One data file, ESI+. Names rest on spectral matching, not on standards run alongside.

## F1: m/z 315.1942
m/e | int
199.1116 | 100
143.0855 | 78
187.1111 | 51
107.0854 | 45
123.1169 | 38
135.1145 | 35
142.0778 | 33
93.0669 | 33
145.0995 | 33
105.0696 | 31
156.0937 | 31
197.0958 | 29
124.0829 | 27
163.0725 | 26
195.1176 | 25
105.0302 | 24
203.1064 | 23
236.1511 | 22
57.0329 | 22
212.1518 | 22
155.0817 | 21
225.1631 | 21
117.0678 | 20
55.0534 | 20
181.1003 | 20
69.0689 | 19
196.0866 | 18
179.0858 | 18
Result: Composition C20H27O3+; not identified further. Observed at 15.8 min.
Peaks: 55.0534: C4H7+ | 57.0329: C3H5O+ | 69.0689: C5H9+ | 105.0696: C8H9+ | 107.0854: C8H11+ | 123.1169: C9H15+ | 142.0778: C11H10+• | 143.0855: C11H11+ | 156.0937: C12H12+• | 181.1003: C14H13+ | 187.1111: C13H15O+ | 195.1176: C15H15+ | 197.0958: C14H13O+ | 199.1116: C14H15O+ | 203.1064: C13H15O2+ | 225.1631: C17H21+ loss of C3H6O3
Structure candidates for C20H26O3 [M+H]+, most likely first: C#CC1(O)CCC2C3CC(O)C4=CC(=O)CCC4C3CCC21C: 0.15 | other: 0.85

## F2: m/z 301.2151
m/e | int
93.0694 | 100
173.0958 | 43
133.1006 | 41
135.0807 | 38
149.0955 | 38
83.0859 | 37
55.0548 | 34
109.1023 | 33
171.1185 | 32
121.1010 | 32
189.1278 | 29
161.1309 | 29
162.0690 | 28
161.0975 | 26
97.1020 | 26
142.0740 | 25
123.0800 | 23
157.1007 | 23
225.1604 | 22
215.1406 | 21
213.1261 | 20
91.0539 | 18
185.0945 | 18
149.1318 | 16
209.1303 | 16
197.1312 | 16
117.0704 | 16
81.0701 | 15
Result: Composition C20H29O2+; not identified further. Observed at 15.8 min.
Peaks: 55.0548: C4H7+ | 81.0701: C6H9+ | 83.0859: C6H11+ | 91.0539: C7H7+ | 93.0694: C7H9+ | 97.1020: C7H13+ | 117.0704: C9H9+ | 123.0800: C8H11O+ | 133.1006: C10H13+ | 135.0807: C9H11O+ | 149.0955: C10H13O+ | 149.1318: C11H17+ | 157.1007: C12H13+ | 173.0958: C12H13O+ | 189.1278: C13H17O+

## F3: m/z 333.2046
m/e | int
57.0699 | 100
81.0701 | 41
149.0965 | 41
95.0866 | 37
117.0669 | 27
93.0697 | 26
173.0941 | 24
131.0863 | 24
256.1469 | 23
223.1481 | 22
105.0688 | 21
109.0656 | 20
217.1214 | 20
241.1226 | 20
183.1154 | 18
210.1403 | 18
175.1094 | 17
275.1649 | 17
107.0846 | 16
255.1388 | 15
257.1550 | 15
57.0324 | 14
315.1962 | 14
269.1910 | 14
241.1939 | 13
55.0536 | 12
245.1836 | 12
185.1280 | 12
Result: Composition C20H29O4+; not identified further. Observed at 15.8 min.
Peaks: 55.0536: C4H7+ | 57.0699: C4H9+ | 81.0701: C6H9+ | 93.0697: C7H9+ | 107.0846: C8H11+ | 109.0656: C7H9O+ | 131.0863: C10H11+ | 149.0965: C10H13O+ | 210.1403: C16H18+• | 217.1214: C14H17O2+ | 223.1481: C17H19+ | 255.1388: C17H19O2+ loss of C3H10O2 | 256.1469: C17H20O2+• | 269.1910: C19H25O+ loss of CH2O2 + H2O | 275.1649: C17H23O3+ loss of C3H6O | 315.1962: C20H27O3+ loss of H2O

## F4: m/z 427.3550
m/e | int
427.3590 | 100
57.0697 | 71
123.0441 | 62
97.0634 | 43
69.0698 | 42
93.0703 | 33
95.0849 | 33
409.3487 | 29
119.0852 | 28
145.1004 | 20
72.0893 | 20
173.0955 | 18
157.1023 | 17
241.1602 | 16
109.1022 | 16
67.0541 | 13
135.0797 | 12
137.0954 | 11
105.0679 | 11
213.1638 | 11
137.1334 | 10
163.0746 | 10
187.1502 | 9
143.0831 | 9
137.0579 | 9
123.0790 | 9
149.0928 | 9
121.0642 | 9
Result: Composition C29H47O2+; not identified further. Class: Steroids and steroid derivatives. Observed at 15.8 min.
Peaks: 57.0697: C4H9+ | 67.0541: C5H7+ | 69.0698: C5H9+ | 93.0703: C7H9+ | 95.0849: C7H11+ | 109.1022: C8H13+ | 119.0852: C9H11+ | 121.0642: C8H9O+ | 123.0441: C7H7O2+ | 135.0797: C9H11O+ | 137.0954: C9H13O+ | 137.1334: C10H17+ | 145.1004: C11H13+ | 163.0746: C10H11O2+ | 173.0955: C12H13O+ | 213.1638: C16H21+ | 427.3590: C29H47O2+ (precursor)
Structure candidates for C29H46O2 [M+H]+, most likely first: CC(=O)OC1CCC2(C)C(=CC=C3C2CCC2(C)C3CCC2C(C)CCCC(C)C)C1: 0.13 | other: 0.87

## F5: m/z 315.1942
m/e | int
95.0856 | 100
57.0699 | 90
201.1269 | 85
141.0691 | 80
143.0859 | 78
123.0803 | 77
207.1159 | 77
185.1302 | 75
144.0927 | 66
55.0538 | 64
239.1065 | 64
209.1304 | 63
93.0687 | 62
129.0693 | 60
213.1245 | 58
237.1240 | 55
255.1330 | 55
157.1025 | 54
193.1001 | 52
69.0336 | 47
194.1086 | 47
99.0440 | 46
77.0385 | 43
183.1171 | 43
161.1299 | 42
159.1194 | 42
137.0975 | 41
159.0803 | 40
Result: Composition C20H27O3+; not identified further. Observed at 15.8 min.
Peaks: 55.0538: C4H7+ | 57.0699: C4H9+ | 69.0336: C4H5O+ | 77.0385: C6H5+ | 95.0856: C7H11+ | 99.0440: C5H7O2+ | 123.0803: C8H11O+ | 129.0693: C10H9+ | 141.0691: C11H9+ | 143.0859: C11H11+ | 144.0927: C11H12+• | 159.0803: C11H11O+ | 183.1171: C14H15+ | 194.1086: C15H14+• | 201.1269: C14H17O+

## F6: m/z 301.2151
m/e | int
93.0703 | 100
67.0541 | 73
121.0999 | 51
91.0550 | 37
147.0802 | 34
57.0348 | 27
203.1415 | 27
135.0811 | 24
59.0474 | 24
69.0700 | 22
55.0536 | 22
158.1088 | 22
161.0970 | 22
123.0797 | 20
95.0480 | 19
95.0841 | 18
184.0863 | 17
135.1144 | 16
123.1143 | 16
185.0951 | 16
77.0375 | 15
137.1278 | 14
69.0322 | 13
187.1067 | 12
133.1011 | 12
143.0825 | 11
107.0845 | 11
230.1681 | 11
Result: Composition C20H29O2+; not identified further. Observed at 15.8 min.
Peaks: 55.0536: C4H7+ | 67.0541: C5H7+ | 69.0700: C5H9+ | 91.0550: C7H7+ | 93.0703: C7H9+ | 123.0797: C8H11O+ | 133.1011: C10H13+ | 135.0811: C9H11O+ | 147.0802: C10H11O+ | 158.1088: C12H14+• | 161.0970: C11H13O+

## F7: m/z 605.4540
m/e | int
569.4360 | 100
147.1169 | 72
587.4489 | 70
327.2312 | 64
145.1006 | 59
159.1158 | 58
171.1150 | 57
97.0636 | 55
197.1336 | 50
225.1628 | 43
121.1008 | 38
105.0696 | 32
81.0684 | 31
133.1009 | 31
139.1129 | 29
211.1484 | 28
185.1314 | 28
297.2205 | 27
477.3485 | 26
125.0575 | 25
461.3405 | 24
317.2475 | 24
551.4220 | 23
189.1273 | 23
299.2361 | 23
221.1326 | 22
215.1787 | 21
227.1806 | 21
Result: Composition C40H61O4+; not identified further. Class: Prenol lipids. Observed at 15.9 min.
Peaks: 105.0696: C8H9+ | 133.1009: C10H13+ | 145.1006: C11H13+ | 147.1169: C11H15+ | 189.1273: C13H17O+ | 211.1484: C16H19+ | 215.1787: C16H23+ | 221.1326: C17H17+ | 297.2205: C21H29O+ | 299.2361: C21H31O+ | 317.2475: C21H33O2+ | 327.2312: C22H31O2+ | 461.3405: C32H45O2+ | 569.4360: C40H57O2+ loss of 2 H2O | 587.4489: C40H59O3+ loss of H2O

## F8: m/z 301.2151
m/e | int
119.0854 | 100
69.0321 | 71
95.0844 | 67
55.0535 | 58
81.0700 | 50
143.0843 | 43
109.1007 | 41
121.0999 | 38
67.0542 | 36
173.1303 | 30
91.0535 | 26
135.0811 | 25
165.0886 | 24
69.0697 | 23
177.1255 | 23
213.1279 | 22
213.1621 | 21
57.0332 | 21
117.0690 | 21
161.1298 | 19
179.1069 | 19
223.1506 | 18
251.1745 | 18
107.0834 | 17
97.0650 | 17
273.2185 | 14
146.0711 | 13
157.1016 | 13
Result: Composition C20H29O2+; not identified further. Observed at 15.9 min.
Peaks: 55.0535: C4H7+ | 57.0332: C3H5O+ | 67.0542: C5H7+ | 69.0697: C5H9+ | 81.0700: C6H9+ | 91.0535: C7H7+ | 97.0650: C6H9O+ | 109.1007: C8H13+ | 117.0690: C9H9+ | 119.0854: C9H11+ | 135.0811: C9H11O+ | 157.1016: C12H13+ | 179.1069: C11H15O2+ | 213.1279: C15H17O+ loss of C5H12O

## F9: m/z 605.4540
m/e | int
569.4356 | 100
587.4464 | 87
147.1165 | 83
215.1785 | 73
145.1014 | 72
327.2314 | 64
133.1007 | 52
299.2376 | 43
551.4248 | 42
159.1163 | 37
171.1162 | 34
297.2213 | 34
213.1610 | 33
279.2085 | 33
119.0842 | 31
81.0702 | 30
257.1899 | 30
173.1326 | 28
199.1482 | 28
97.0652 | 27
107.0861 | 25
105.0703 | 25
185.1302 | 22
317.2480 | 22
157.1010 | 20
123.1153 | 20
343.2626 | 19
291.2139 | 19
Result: Composition C40H61O4+; not identified further. Observed at 15.9 min.
Peaks: 81.0702: C6H9+ | 97.0652: C6H9O+ | 105.0703: C8H9+ | 107.0861: C8H11+ | 133.1007: C10H13+ | 145.1014: C11H13+ | 147.1165: C11H15+ | 157.1010: C12H13+ | 159.1163: C12H15+ | 171.1162: C13H15+ | 173.1326: C13H17+ | 199.1482: C15H19+ | 257.1899: C18H25O+ | 297.2213: C21H29O+ | 299.2376: C21H31O+ | 317.2480: C21H33O2+ | 327.2314: C22H31O2+ | 343.2626: C23H35O2+ | 551.4248: C40H55O+ loss of 3 H2O | 569.4356: C40H57O2+ loss of 2 H2O | 587.4464: C40H59O3+ loss of H2O

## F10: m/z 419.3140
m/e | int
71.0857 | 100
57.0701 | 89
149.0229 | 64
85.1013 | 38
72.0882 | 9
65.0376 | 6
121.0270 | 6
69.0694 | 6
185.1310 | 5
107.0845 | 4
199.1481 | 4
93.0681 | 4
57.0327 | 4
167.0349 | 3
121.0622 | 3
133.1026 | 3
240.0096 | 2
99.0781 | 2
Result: [M+H]+, C26H42O4, CC(C)CCCCCCOC(=O)c1ccccc1C(=O)OCCCCCCC(C)C, Diisononyl phthalate [level 2] Stereochemistry is not determined. Compound class: Benzene and substituted derivatives. Observed at 15.9 min.
Peaks: 57.0701: C4H9+ | 71.0857: C5H11+ | 85.1013: C6H13+ | 149.0229: C8H5O3+

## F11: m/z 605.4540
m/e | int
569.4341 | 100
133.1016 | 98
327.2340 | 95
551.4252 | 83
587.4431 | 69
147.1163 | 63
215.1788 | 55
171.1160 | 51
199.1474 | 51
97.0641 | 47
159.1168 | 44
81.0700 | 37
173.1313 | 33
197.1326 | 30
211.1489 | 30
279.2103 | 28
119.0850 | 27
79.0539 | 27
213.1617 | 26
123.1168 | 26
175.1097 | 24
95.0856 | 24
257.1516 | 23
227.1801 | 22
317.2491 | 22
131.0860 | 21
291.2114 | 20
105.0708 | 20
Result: Composition C40H61O4+; not identified further. Observed at 15.9 min.
Peaks: 79.0539: C6H7+ | 81.0700: C6H9+ | 95.0856: C7H11+ | 97.0641: C6H9O+ | 105.0708: C8H9+ | 119.0850: C9H11+ | 123.1168: C9H15+ | 131.0860: C10H11+ | 133.1016: C10H13+ | 147.1163: C11H15+ | 159.1168: C12H15+ | 171.1160: C13H15+ | 197.1326: C15H17+ | 199.1474: C15H19+ | 211.1489: C16H19+ | 215.1788: C16H23+ | 227.1801: C17H23+ | 279.2103: C21H27+ | 291.2114: C22H27+ | 317.2491: C21H33O2+ | 551.4252: C40H55O+ loss of 3 H2O | 569.4341: C40H57O2+ loss of 2 H2O

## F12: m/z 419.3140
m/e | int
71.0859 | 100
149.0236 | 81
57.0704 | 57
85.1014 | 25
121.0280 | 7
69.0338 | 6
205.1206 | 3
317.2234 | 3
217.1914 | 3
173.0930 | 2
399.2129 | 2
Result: Putatively Diisononyl phthalate (C26H42O4, [M+H]+): CC(C)CCCCCCOC(=O)c1ccccc1C(=O)OCCCCCCC(C)C The isomer Maxacalcitol (C=C1C(=CC=C2CCCC3(C)C2CCC3C(C)OCCC(C)(C)O)CC(O)CC1O) fits about as well. Class: Benzene and substituted derivatives. Observed at 15.9 min.
Peaks: 57.0704: C4H9+ | 71.0859: C5H11+ | 85.1014: C6H13+ | 121.0280: C7H5O2+ | 149.0236: C8H5O3+

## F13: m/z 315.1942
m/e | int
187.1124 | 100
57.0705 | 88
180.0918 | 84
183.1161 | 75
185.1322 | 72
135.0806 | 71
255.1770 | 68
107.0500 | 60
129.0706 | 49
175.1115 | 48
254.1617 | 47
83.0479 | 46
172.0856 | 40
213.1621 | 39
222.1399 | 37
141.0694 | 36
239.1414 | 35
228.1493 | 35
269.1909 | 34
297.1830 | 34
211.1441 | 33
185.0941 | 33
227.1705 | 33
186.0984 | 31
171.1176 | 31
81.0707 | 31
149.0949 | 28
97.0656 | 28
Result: Composition C20H27O3+; not identified further. Observed at 15.9 min.
Peaks: 57.0705: C4H9+ | 81.0707: C6H9+ | 97.0656: C6H9O+ | 107.0500: C7H7O+ | 129.0706: C10H9+ | 135.0806: C9H11O+ | 141.0694: C11H9+ | 171.1176: C13H15+ | 175.1115: C12H15O+ | 183.1161: C14H15+ | 185.1322: C14H17+ | 187.1124: C13H15O+ | 222.1399: C17H18+• | 269.1909: C19H25O+ loss of CH2O2
Structure candidates for C20H26O3 [M+H]+, most likely first: Gestadienol, CC(=O)C1(O)CCC2C3C=CC4=CC(=O)CCC4C3CCC21C: 0.13 | other: 0.87

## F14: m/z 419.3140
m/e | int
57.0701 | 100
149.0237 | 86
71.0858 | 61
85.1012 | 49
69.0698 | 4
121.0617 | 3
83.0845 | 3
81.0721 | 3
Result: C26H43O4+ fits the precursor and fragments; [M+H]+ of C26H42O4. Structure not assigned. Observed at 15.9 min.
Peaks: 57.0701: C4H9+ | 71.0858: C5H11+ | 85.1012: C6H13+ | 149.0237: C8H5O3+

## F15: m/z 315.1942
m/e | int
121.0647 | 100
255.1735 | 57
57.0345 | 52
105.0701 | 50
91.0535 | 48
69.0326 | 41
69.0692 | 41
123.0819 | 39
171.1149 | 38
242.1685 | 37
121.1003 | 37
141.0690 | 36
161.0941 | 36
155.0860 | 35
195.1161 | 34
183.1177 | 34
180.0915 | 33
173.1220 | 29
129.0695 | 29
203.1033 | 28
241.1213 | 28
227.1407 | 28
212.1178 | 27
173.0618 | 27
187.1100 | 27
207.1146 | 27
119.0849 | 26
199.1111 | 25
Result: Composition C20H27O3+; not identified further. Observed at 15.9 min.
Peaks: 57.0345: C3H5O+ | 69.0326: C4H5O+ | 69.0692: C5H9+ | 91.0535: C7H7+ | 105.0701: C8H9+ | 119.0849: C9H11+ | 121.0647: C8H9O+ | 129.0695: C10H9+ | 141.0690: C11H9+ | 155.0860: C12H11+ | 183.1177: C14H15+ | 195.1161: C15H15+ | 199.1111: C14H15O+ | 241.1213: C16H17O2+ loss of C4H10O | 255.1735: C18H23O+ loss of C2H4O2
Structure candidates for C20H26O3 [M+H]+, most likely first: 4-Oxoretinoic acid, CC(C=CC1=C(C)C(=O)CCC1(C)C)=CC=CC(C)=CC(=O)O: 0.17 | C#CC1(O)CCC2C3CCC4=CC(=O)CCC4(O)C3CCC21C: 0.11 | Gestadienol, CC(=O)C1(O)CCC2C3C=CC4=CC(=O)CCC4C3CCC21C: 0.04 | other: 0.68

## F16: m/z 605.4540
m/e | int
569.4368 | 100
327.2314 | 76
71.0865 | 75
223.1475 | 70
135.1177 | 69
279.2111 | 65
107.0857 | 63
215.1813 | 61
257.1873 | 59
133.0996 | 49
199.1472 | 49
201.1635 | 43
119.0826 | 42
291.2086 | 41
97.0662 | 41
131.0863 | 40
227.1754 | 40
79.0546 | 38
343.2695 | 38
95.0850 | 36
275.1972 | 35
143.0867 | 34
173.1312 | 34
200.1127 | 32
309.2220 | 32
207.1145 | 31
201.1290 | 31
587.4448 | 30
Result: Composition C40H61O4+; not identified further. Observed at 15.9 min.
Peaks: 71.0865: C5H11+ | 79.0546: C6H7+ | 95.0850: C7H11+ | 107.0857: C8H11+ | 131.0863: C10H11+ | 135.1177: C10H15+ | 199.1472: C15H19+ | 201.1635: C15H21+ | 223.1475: C17H19+ | 279.2111: C21H27+ | 309.2220: C22H29O+ | 327.2314: C22H31O2+ | 569.4368: C40H57O2+ loss of 2 H2O | 587.4448: C40H59O3+ loss of H2O

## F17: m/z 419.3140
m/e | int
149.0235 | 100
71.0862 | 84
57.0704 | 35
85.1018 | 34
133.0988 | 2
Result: Level 4: C26H42O4 | [M+H]+. Observed at 15.9 min.
Peaks: 57.0704: C4H9+ | 71.0862: C5H11+ | 85.1018: C6H13+ | 149.0235: C8H5O3+

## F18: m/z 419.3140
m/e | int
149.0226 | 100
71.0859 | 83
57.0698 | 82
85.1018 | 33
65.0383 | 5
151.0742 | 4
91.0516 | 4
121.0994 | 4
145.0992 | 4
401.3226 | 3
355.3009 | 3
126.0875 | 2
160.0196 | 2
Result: Neutral formula C26H42O4 ([M+H]+); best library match Diisononyl phthalate, SMILES CC(C)CCCCCCOC(=O)c1ccccc1C(=O)OCCCCCCC(C)C. Stereochemistry is not determined. Observed at 16.0 min.
Peaks: 57.0698: C4H9+ | 65.0383: C5H5+ | 71.0859: C5H11+ | 85.1018: C6H13+ | 149.0226: C8H5O3+

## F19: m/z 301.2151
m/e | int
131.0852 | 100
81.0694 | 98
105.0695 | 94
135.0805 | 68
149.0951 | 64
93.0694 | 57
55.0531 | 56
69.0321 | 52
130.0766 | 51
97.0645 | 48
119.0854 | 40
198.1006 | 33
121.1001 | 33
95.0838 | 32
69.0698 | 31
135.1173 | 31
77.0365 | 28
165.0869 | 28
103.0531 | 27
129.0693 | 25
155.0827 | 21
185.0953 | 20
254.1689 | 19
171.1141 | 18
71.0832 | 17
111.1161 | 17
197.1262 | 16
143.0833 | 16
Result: Composition C20H29O2+; not identified further. Observed at 16.0 min.
Peaks: 69.0698: C5H9+ | 81.0694: C6H9+ | 93.0694: C7H9+ | 97.0645: C6H9O+ | 105.0695: C8H9+ | 111.1161: C8H15+ | 119.0854: C9H11+ | 129.0693: C10H9+ | 131.0852: C10H11+ | 135.0805: C9H11O+ | 135.1173: C10H15+ | 185.0953: C13H13O+

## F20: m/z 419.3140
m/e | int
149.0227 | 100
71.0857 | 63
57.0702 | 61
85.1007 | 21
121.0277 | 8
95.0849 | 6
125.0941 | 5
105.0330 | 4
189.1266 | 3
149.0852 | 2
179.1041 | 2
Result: Neutral formula C26H42O4 ([M+H]+); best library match Diisononyl phthalate, SMILES C(CCCCCC(C)C)OC(=O)c1ccccc1C(=O)OCCCCCCC(C)C. A positional isomer or stereoisomer could give the same spectrum. Observed at 16.0 min.
Peaks: 57.0702: C4H9+ | 71.0857: C5H11+ | 85.1007: C6H13+ | 121.0277: C7H5O2+ | 149.0227: C8H5O3+

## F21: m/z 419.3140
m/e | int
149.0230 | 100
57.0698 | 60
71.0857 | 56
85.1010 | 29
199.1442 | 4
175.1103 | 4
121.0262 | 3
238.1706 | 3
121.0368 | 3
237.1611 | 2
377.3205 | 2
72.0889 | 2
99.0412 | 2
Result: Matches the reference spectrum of Diisononyl phthalate. Formula C26H42O4, ion [M+H]+, structure CC(C)CCCCCCOC(=O)c1ccccc1C(=O)OCCCCCCC(C)C. Isomers are not excluded. Compound class: Benzenoids / Benzene and substituted derivatives. Observed at 16.0 min.
Peaks: 57.0698: C4H9+ | 71.0857: C5H11+ | 85.1010: C6H13+ | 149.0230: C8H5O3+

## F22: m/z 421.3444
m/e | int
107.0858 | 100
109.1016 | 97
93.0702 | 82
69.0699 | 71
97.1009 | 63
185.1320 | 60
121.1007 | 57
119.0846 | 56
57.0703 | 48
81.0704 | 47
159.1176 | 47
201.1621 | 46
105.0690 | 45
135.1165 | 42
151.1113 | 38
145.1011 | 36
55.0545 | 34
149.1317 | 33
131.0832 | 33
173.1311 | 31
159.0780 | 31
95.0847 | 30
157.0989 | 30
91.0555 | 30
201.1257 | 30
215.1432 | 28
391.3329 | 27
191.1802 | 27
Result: Composition C30H45O+; not identified further. Observed at 16.0 min.
Peaks: 55.0545: C4H7+ | 57.0703: C4H9+ | 69.0699: C5H9+ | 81.0704: C6H9+ | 93.0702: C7H9+ | 95.0847: C7H11+ | 97.1009: C7H13+ | 105.0690: C8H9+ | 107.0858: C8H11+ | 109.1016: C8H13+ | 135.1165: C10H15+ | 145.1011: C11H13+ | 149.1317: C11H17+ | 151.1113: C10H15O+ | 159.1176: C12H15+ | 185.1320: C14H17+ | 191.1802: C14H23+ | 215.1432: C15H19O+

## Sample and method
Organism: Sandwithia guyanensis
Acquired on: 6520 Quadrupole Time-of-Flight LC/MS
Preparation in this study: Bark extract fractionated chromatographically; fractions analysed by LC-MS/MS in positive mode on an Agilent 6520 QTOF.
Sample metadata: fraction: F6; material: bark
Project: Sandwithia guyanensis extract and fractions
Tags: Sandwithia, Euphorbiaceae
Accession: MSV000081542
